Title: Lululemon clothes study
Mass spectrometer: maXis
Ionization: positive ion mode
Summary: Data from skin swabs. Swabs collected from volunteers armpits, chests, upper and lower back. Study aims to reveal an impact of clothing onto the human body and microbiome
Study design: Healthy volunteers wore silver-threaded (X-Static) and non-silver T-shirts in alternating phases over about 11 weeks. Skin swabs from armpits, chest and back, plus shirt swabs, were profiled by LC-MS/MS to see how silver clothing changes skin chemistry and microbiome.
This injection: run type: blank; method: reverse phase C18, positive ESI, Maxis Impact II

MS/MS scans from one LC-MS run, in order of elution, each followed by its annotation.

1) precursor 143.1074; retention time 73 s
**Intermediate (10-50%)** 125.0960 [C8H13O+] / 125.0588 / 125.0009 / 107.0865 [C8H11+] / 97.9916 / 97.1006 [C7H13+] / 97.0575 / 85.0667 [C5H9O+]
**Dominant (50-100%)** 143.1063 [C8H15O2+ (precursor)]
ID: C8H15O2+; most likely C8H14O2 as [M+H]+. No structure assigned. Confidence 0.93.
Chance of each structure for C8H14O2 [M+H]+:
gamma-Octanolactone, CCCCC1CCC(=O)O1 0.08
octane-2,7-dione, CC(=O)CCCCC(C)=O 0.04
2,2,5,5-tetramethyloxolan-3-one, CC1(C)CC(=O)C(C)(C)O1 0.04
9-oxabicyclo[3.3.1]nonan-2-ol, OC1CCC2CCCC1O2 0.03
not listed 0.81

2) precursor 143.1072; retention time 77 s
**Minor (0-10%)** 130.1492 / 125.0609 / 125.0186 / 108.8512 / 107.0853 [C8H11+] / 98.1020 / 91.0668 / 91.0535 [C7H7+]
**Intermediate (10-50%)** 126.1008 / 97.1005 [C7H13+] / 85.0654 [C5H9O+] / 83.0838 [C6H11+] / 81.0721
**Dominant (50-100%)** 143.1058 [C8H15O2+ (precursor)] / 125.0956 [C8H13O+]
ID: C8H15O2+; most likely C8H14O2 as [M+H]+. No structure assigned. Confidence 0.93.
Chance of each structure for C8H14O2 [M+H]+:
gamma-Octanolactone, CCCCC1CCC(=O)O1 0.09
3,6-Octanedione, CCC(=O)CCC(=O)CC 0.04
6-methylheptane-2,5-dione, CC(=O)CCC(=O)C(C)C 0.04
3-methylheptane-2,6-dione, CC(=O)CCC(C)C(C)=O 0.03
2,5-Octanedione, CCCC(=O)CCC(C)=O 0.03
not listed 0.77

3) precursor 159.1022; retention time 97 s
**Minor (0-10%)** 117.9558 / 115.1138 / 113.9629 / 97.9679
**Intermediate (10-50%)** 159.1009 [C8H15O3+ (precursor)] / 142.0941 / 123.0815 [C8H11O+] / 113.1035 / 97.0649 [C6H9O+] / 95.0852 [C7H11+]
**Dominant (50-100%)** 141.0905 [C8H13O2+]
ID: The ion is C8H15O3+. Confidence 0.95.

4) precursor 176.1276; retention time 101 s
**Minor (0-10%)** 81.0650
**Intermediate (10-50%)** 159.0787 / 157.0931 / 150.1599 / 142.0913 / 131.0727 / 123.0779 / 101.0491 / 97.9897 / 95.0841 [C7H11+]
**Dominant (50-100%)** 159.1015 [C8H15O3+] / 141.0912 [C8H13O2+] / 97.0637 [C6H9O+]
ID: C8H18NO3+; most likely C8H14O3 as [M+NH4]+. No structure assigned. Confidence 0.90.

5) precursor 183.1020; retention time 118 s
**Minor (0-10%)** 173.9676 / 167.1077 / 165.1797 / 165.1490 / 165.0671 / 159.9686 / 159.0363 / 148.0835 / 147.0811 [C10H11O+] / 147.0577 / 141.0927 [C8H13O2+] / 137.0984 / 131.0896 / 128.0791 / 127.0759 [C7H11O2+] / 125.0781 / 125.0368 / 124.0833 / 123.0809 [C8H11O+] / 123.0636 / 119.0891 / 119.0715 [C5H11O3+] / 113.0581 [C6H9O2+] / 111.0651 / 110.1101 / 100.9372 / 99.0434 [C5H7O2+] / 97.0652 [C6H9O+] / 96.0870 / 95.0493 [C6H7O+] / 95.0183 / 93.0713 [C7H9+]
**Intermediate (10-50%)** 165.0919 [C10H13O2+] / 155.1075 [C9H15O2+] / 125.0602 [C7H9O2+]
**Dominant (50-100%)** 183.1021 [C10H15O3+ (precursor)]
ID: The ion is C10H15O3+. Confidence 1.00.

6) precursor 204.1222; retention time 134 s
**Minor (0-10%)** 105.0659
**Intermediate (10-50%)** 188.1043 / 171.1004 / 169.1211 / 169.0843 [C9H13O3+] / 167.1045 / 154.0948 / 152.0793 / 151.0719 / 141.0890 / 127.0779 / 124.0830 / 123.1045 / 123.0795 [C8H11O+] / 123.0536 / 105.0333 [C7H5O+]
**Dominant (50-100%)** 187.0966 [C9H15O4+]
ID: C9H18NO4+; most likely C9H14O4 as [M+NH4]+. No structure assigned. Confidence 0.91.
Chance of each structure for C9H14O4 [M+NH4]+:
5-(2-Methylpropyl)tetrahydro-2-oxo-3-furancarboxylic acid, CC(C)CC1CC(C(=O)O)C(=O)O1 0.11
5-Butyltetrahydro-2-oxo-3-furancarboxylic acid, CCCCC1CC(C(=O)O)C(=O)O1 0.05
3-(Carboxymethyl)-2,2-dimethylcyclobutanecarboxylic acid, CC1(C)C(CC(=O)O)CC1C(=O)O 0.03
4-butyl-5-oxooxolane-2-carboxylic acid, CCCCC1CC(C(=O)O)OC1=O 0.03
not listed 0.78

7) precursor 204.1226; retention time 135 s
**Minor (0-10%)** 187.1715 / 154.0331 / 141.0797 / 133.0991
**Intermediate (10-50%)** 204.1227 [C9H18NO4+ (precursor)] / 188.1036 / 188.0825 / 185.0741 / 170.0880 / 151.0784 / 137.0591 [C8H9O2+] / 133.0623 / 121.1043 / 105.0783 / 104.9130 / 95.0842 [C7H11+] / 93.0734
**Dominant (50-100%)** 187.0967 [C9H15O4+] / 169.0845 [C9H13O3+] / 123.0788 [C8H11O+]
ID: C9H18NO4+; most likely C9H14O4 as [M+NH4]+. No structure assigned. Confidence 0.90.
Chance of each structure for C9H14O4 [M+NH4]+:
5-(2-Methylpropyl)tetrahydro-2-oxo-3-furancarboxylic acid, CC(C)CC1CC(C(=O)O)C(=O)O1 0.11
5-Butyltetrahydro-2-oxo-3-furancarboxylic acid, CCCCC1CC(C(=O)O)C(=O)O1 0.05
3-(Carboxymethyl)-2,2-dimethylcyclobutanecarboxylic acid, CC1(C)C(CC(=O)O)CC1C(=O)O 0.03
4-butyl-5-oxooxolane-2-carboxylic acid, CCCCC1CC(C(=O)O)OC1=O 0.03
not listed 0.78

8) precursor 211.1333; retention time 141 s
**Minor (0-10%)** 195.1085 / 194.1140 / 194.1053 / 183.1068 / 175.1152 / 167.0658 / 165.1281 [C11H17O+] / 155.1025 / 151.0739 [C9H11O2+] / 150.0497 / 147.0718 / 136.0792 / 133.1035 / 123.1154 [C9H15+] / 112.0829 / 107.0841 [C8H11+] / 98.9758 / 96.0511 / 95.1074 / 93.0675 / 91.0555 [C7H7+] / 76.0371
**Intermediate (10-50%)** 193.1234 [C12H17O2+] / 169.1239 [C10H17O2+] / 154.0942 / 151.1102 [C10H15O+] / 149.0609 [C9H9O2+] / 135.0774 / 123.0447 [C7H7O2+] / 109.0654 [C7H9O+] / 105.0347 [C7H5O+] / 99.0461 / 95.0501 [C6H7O+] / 95.0341
**Dominant (50-100%)** 211.1329 [C12H19O3+ (precursor)] / 153.0911 [C9H13O2+]
ID: The ion is C12H19O3+. Confidence 0.97.
